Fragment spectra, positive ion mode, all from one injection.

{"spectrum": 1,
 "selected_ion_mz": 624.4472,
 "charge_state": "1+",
 "ms2": [[431.389,9999,"C29H51O2+ loss of C6H11NO6"],[624.446,5429,"C35H62NO8+ (precursor)"],[165.091,3991,"C10H13O2+"],[607.419,1343,"C35H59O8+ loss of NH3"],[554.258,428]]}
Annotation: C35H62NO8+; most likely C35H58O8 as [M+NH4]+. No structure assigned. Class: Prenol lipids. Estimated probability 1.00. Elutes at 3.1 min.
Candidates for C35H58O8 [M+NH4]+, with the chance of each: Cc1c(C)c2c(c(C)c1OC1OC(C(=O)O)C(O)C(O)C1O)CCC(C)(CCCC(C)CCCC(C)CCCC(C)C)O2 (in silico): 0.23 | none of these: 0.77

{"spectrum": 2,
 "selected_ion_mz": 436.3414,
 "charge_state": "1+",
 "ms2": [[436.342,9999,"C26H46NO4+ (precursor)"],[149.023,9174,"C8H5O3+"],[391.285,8173,"C24H39O4+ loss of C2H7N"],[381.298,2290],[167.034,1994,"C8H7O4+"],[279.159,1537,"C16H23O4+ loss of C10H23N"],[383.333,580],[184.072,503],[71.087,412,"C5H11+"],[261.150,409],[113.133,389,"C8H17+"],[401.340,367],[57.074,263],[419.358,241]]}
Annotation: C26H46NO4+; most likely C26H42O4 as [M+NH4]+. No structure assigned. Class: Benzene and substituted derivatives. Estimated probability 0.93. Elutes at 3.1 min.

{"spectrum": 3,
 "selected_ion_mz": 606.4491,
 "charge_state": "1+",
 "ms2": [[606.448,9999,"C32H65NO7P+ (precursor)"],[184.073,1200],[602.414,1150],[588.447,696],[543.342,526],[352.250,214],[334.242,187],[104.108,180,"C5H14NO+"],[510.453,176,"C31H60NO4+ loss of CH5O3P"],[589.467,89],[602.468,72],[570.451,58],[125.002,51]]}
Annotation: [M+H]+ of LPC 24:1, C32H64NO7P (rule-based lipid annotation). Elutes at 4.4 min.

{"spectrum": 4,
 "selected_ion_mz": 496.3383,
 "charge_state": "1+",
 "ms2": [[496.341,9999,"C24H51NO7P+ (precursor)"],[341.236,7743],[359.246,5092],[369.287,4494],[184.073,3852],[443.272,3567],[327.221,2602],[345.230,1960],[364.250,1402,"C21H34NO4+ loss of C3H17O3P"],[443.340,1313],[443.212,1016],[104.106,918,"C5H14NO+"],[401.257,883],[443.308,840],[383.283,740],[373.264,527],[283.180,494],[401.301,420],[383.302,411],[383.243,411],[383.259,370],[478.335,367],[345.268,351],[478.325,275],[387.284,248],[382.256,246],[355.245,237],[309.210,221],[359.222,159]]}
Annotation: Level 3: LPC 16:0 | C24H50NO7P | [M+H]+. Elutes at 3.2 min.

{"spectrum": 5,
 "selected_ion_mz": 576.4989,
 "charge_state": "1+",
 "ms2": [[559.471,9999,"C36H63O4+ loss of NH3"],[576.497,6137,"C36H66NO4+ (precursor)"],[279.231,5351,"C18H31O2+"],[541.460,1050,"C36H61O3+ loss of H2O + NH3"],[540.414,898],[540.456,622],[531.273,582],[447.352,550],[523.449,525],[389.349,453],[305.245,334],[137.134,305],[375.327,296],[439.337,289],[119.085,284],[123.115,272],[505.447,258],[497.335,256],[147.129,251],[161.129,243],[95.089,231],[135.116,213],[477.403,201]]}
Annotation: C36H66NO4+; most likely C36H62O4 as [M+NH4]+. No structure assigned. Estimated probability 0.95. Elutes at 4.0 min.

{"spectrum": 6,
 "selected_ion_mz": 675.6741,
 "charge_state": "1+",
 "ms2": [[338.342,9999,"C22H44NO+"],[675.677,3698,"C44H87N2O2+ (precursor)"],[321.316,1404,"C22H41O+"],[303.305,690,"C22H39+"]]}
Annotation: Composition C44H87N2O2+; not identified further. Class: Fatty Acyls. Estimated probability 0.98. Elutes at 4.5 min.

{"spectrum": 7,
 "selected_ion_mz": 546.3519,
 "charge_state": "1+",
 "ms2": [[546.352,9999,"C26H54NNaO7P+ (precursor)"],[487.279,4365,"C23H45NaO7P+ loss of C3H9N"],[518.320,1311,"C24H50NNaO7P+ loss of C2H4"],[496.341,802,"C24H51NO7P+ loss of C2H3Na"],[459.248,773,"C21H41NaO7P+ loss of C5H13N"],[104.108,396,"C5H14NO+"],[341.304,381,"C21H41O3+"],[146.980,340],[184.072,302],[341.232,259],[443.259,184],[369.292,146],[86.096,140],[359.245,101]]}
Annotation: C26H54NNaO7P+; most likely C26H54NO7P as [M+Na]+. No structure assigned. Class: Glycerophospholipids. Estimated probability 0.99. Elutes at 3.2 min.

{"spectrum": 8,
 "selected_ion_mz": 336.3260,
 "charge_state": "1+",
 "ms2": [[336.325,9999,"C22H42NO+ (precursor)"],[319.300,5458,"C22H39O+ loss of NH3"],[301.289,1401,"C22H37+ loss of H2O + NH3"],[95.086,460,"C7H11+"],[69.072,437],[55.056,433],[81.071,426,"C6H9+"],[135.117,352,"C10H15+"],[67.056,327],[121.102,311,"C9H13+"],[123.116,307,"C9H15+"],[83.087,301,"C6H11+"],[149.133,293,"C11H17+ loss of C11H25NO"],[109.102,276,"C8H13+"],[163.147,256],[133.100,256],[240.232,251,"C15H30NO+ loss of C7H12"],[161.132,250,"C12H17+ loss of C10H25NO"],[147.117,230,"C11H15+ loss of C11H27NO"],[254.246,220],[97.101,211],[219.211,196],[151.147,194],[137.132,185],[175.148,172],[189.164,172],[266.247,169],[212.200,157],[57.072,150],[235.245,143],[165.164,142],[263.235,139],[198.185,138],[205.195,136],[252.232,132],[280.261,128]]}
Annotation: Composition C22H42NO+; not identified further. Estimated probability 0.99. Elutes at 3.9 min.

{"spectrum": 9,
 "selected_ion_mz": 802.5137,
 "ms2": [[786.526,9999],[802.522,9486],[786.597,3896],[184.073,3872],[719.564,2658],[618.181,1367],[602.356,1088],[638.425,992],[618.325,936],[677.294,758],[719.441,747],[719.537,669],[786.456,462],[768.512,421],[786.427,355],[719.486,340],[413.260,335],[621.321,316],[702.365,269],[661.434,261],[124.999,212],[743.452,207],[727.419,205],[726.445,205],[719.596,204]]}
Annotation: Unassigned. Elutes at 3.3 min.

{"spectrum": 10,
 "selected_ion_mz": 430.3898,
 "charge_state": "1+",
 "ms2": [[430.389,9999,"C25H52NO4+ (precursor)"],[297.279,1579,"C19H37O2+ loss of C6H15NO2"],[174.148,1249,"C9H20NO2+"],[156.139,454,"C9H18NO+"],[259.189,173],[326.339,144],[412.378,127,"C25H50NO3+ loss of H2O"],[371.265,101],[371.307,96],[134.116,72],[98.097,72,"C6H12N+"],[57.072,65],[59.062,60],[395.339,60],[328.194,54]]}
Annotation: Composition C25H52NO4+; not identified further. Class: Fatty Acyls. Estimated probability 1.00. Elutes at 4.2 min.

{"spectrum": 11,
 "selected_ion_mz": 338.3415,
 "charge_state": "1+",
 "ms2": [[338.343,9999,"C22H44NO+ (precursor)"],[321.316,1593,"C22H41O+ loss of NH3"],[303.305,1016,"C22H39+ loss of H2O + NH3"],[69.071,354],[135.117,336,"C10H15+"],[83.087,333,"C6H11+"],[97.102,327,"C7H13+"],[149.133,254,"C11H17+ loss of C11H27NO"],[57.073,250],[121.102,250,"C9H13+"],[55.057,236],[95.086,222,"C7H11+"],[81.071,187,"C6H9+"],[71.087,182],[163.148,172,"C12H19+ loss of C10H25NO"],[111.117,153,"C8H15+"],[125.096,141,"C8H13O+"],[114.092,135,"C6H12NO+"],[128.107,132,"C7H14NO+"],[109.102,130,"C8H13+"],[100.076,123,"C5H10NO+"],[177.163,120,"C13H21+ loss of C9H23NO"],[111.081,115,"C7H11O+"],[254.248,114,"C16H32NO+ loss of C6H12"],[240.233,114,"C15H30NO+ loss of C7H14"],[324.326,112],[268.264,112],[123.117,110,"C9H15+"],[139.111,107,"C9H15O+ loss of C13H29N"],[142.122,106,"C8H16NO+ loss of C14H28"],[93.071,100,"C7H9+"],[107.086,95,"C8H11+"],[282.278,93],[67.056,93],[226.216,92,"C14H28NO+ loss of C8H16"],[296.332,92]]}
Annotation: Lipid FA 22:1 amide (C22H43NO, [M+H]+), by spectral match. Belongs to fatty acid amide. Elutes at 4.5 min.

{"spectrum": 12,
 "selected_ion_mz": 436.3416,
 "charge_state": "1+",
 "ms2": [[436.342,9999,"C26H46NO4+ (precursor)"],[149.023,9672,"C8H5O3+"],[391.284,8647,"C24H39O4+ loss of C2H7N"],[425.323,2722],[167.033,2191],[279.160,1489,"C16H23O4+ loss of C10H23N"],[184.073,362],[113.133,323],[71.087,310],[261.150,290]]}
Annotation: C26H46NO4+; most likely C26H42O4 as [M+NH4]+. No structure assigned. Class: Benzene and substituted derivatives. Estimated probability 0.94. Elutes at 3.5 min.

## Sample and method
Source: Mus musculus
Preparation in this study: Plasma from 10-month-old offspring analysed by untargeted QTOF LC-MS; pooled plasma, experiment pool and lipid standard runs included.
Material: plasma
Time: 10 months
Treatment: maternal Western high-fat diet, no BPA
Title: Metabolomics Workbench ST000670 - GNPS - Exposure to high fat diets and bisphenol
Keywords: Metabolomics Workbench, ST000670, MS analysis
